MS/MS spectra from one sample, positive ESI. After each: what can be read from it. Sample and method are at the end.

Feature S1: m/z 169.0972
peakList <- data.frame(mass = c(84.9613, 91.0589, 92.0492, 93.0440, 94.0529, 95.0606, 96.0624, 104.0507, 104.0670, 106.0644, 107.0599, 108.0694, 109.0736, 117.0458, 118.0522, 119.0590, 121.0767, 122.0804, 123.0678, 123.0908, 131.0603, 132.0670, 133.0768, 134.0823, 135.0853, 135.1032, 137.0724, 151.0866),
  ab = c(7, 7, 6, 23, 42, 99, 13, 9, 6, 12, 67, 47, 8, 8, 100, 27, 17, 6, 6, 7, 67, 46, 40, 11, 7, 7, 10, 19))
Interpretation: The ion is C8H13N2O2+. Likely class: Diazines. Retention time: 104 s.

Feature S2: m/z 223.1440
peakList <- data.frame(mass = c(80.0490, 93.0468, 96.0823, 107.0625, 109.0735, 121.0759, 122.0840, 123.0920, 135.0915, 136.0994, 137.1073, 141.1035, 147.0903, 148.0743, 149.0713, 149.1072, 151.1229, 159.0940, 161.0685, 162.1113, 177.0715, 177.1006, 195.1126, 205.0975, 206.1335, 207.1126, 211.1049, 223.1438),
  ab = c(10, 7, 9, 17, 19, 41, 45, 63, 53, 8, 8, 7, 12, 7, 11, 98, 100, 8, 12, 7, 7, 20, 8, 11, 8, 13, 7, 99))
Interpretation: The ion is C12H19N2O2+. Retention time: 101 s.

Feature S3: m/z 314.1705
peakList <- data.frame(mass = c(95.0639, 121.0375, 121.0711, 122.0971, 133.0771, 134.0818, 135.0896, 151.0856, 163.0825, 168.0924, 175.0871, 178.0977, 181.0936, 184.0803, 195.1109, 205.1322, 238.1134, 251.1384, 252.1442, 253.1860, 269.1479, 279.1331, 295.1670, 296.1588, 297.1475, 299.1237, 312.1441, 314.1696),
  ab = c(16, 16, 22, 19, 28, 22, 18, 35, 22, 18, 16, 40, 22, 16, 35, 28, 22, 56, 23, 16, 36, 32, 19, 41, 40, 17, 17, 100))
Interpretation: The ion is C14H24N3O5+. This ion alone may not settle the call. Retention time: 101 s.

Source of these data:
Source: Solanum tuberosum
Mass spectrometer: maXis Impact
Preparation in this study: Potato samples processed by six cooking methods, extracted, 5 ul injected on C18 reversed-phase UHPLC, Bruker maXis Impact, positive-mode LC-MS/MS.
Treatment: Chips
Strain: Russet Burbank
Method: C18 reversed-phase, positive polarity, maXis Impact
Flesh color: White
Material: potato tuber
Data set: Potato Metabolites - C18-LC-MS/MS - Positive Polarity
Keywords: Potato metabolites
Repository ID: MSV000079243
